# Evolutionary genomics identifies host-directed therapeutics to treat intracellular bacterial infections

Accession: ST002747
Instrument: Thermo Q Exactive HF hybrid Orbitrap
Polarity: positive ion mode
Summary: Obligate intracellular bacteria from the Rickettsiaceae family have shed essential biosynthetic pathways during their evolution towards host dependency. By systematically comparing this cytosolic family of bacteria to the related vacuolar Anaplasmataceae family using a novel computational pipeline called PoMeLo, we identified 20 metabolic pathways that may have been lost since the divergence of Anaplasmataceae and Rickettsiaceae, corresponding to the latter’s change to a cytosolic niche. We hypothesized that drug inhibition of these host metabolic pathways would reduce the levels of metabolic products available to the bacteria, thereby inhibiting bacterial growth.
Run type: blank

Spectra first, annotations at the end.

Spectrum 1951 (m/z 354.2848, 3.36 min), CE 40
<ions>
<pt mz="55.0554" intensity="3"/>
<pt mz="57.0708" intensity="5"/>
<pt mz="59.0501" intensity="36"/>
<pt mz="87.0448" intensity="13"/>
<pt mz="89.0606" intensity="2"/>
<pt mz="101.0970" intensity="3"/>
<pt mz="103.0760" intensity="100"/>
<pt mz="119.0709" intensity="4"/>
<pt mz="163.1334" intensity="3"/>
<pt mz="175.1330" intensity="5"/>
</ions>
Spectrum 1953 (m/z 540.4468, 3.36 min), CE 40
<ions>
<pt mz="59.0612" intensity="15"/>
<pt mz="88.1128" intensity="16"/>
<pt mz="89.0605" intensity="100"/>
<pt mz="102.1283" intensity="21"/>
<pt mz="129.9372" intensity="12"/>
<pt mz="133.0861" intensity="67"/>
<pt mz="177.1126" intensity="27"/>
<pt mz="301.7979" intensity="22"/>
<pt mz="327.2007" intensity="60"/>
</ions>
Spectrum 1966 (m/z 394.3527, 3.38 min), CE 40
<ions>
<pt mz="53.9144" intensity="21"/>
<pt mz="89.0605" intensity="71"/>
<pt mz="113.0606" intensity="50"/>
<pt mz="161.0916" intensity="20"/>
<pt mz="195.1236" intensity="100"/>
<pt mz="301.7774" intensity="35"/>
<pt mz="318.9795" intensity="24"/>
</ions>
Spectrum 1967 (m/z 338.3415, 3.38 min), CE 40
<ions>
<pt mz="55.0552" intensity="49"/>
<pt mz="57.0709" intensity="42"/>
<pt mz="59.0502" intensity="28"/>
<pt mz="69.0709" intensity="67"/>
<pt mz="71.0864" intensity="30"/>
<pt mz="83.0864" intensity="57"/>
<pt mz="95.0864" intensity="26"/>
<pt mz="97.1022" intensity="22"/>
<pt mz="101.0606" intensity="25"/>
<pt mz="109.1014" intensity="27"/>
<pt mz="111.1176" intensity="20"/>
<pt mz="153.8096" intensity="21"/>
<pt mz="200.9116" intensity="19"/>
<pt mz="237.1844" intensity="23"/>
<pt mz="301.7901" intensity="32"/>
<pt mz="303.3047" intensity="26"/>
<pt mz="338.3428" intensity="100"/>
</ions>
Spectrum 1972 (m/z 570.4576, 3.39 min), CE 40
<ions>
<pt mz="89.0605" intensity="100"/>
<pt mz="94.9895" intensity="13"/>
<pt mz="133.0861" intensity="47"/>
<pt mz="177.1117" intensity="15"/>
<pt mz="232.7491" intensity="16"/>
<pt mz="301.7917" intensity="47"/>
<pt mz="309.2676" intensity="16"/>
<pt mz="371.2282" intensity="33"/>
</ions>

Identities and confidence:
1951 (354.2848): Likely formula C17H36O6 ([M+NH4]+, ion C17H40NO6+). Likely class: Organooxygen compounds.
Fragment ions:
- 57.0708 C4H9+
- 59.0501 C3H7O+
- 87.0448 C4H7O2+
- 103.0760 C5H11O2+
- 175.1330 C9H19O3+
Candidates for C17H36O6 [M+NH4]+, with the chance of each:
- CCCCOCCOCCOCOCCOCCOCCCC, p=0.38
- something else, p=0.62
1953 (540.4468): The ion is C28H62NO8+. Likely class: Organooxygen compounds.
1966 (394.3527): Likely formula C21H44O5 ([M+NH4]+, ion C21H48NO5+). Likely class: Organooxygen compounds.
Fragment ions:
- 113.0606 C6H9O2+
- 195.1236 C8H19O5+
Candidates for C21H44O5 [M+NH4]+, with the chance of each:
- 2-[2-[2-(2-tridecoxyethoxy)ethoxy]ethoxy]ethanol, CCCCCCCCCCCCCOCCOCCOCCOCCO, p=0.13
- something else, p=0.87
1967 (338.3415): The ion is C22H44NO+.
Fragment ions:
- 55.0552 C4H7+
- 57.0709 C4H9+
- 59.0502 C3H7O+
- 69.0709 C5H9+
- 71.0864 C5H11+
- 83.0864 C6H11+
- 95.0864 C7H11+
- 97.1022 C7H13+
- 109.1014 C8H13+
- 111.1176 C8H15+
- 338.3428 precursor
1972 (570.4576): Likely formula C29H60O9 ([M+NH4]+, ion C29H64NO9+). Likely class: Organooxygen compounds.
Fragment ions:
- 89.0605 C4H9O2+
- 133.0861 C6H13O3+
Candidates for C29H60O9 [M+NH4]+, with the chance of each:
- CCCCCCCCCCCC(C)OCCOCCOCCOCCOCCOCCOCCOCCO, p=0.26
- CCCCCCCCCCCCCOCCOCCOCCOCCOCCOCCOCCOCCO, p=0.14
- CCCCCCCCCCC(CC)OCCOCCOCCOCCOCCOCCOCCOCCO (in silico), p=0.04
- CCCCCCC(CCCCCC)OCCOCCOCCOCCOCCOCCOCCOCCO (in silico), p=0.03
- something else, p=0.53
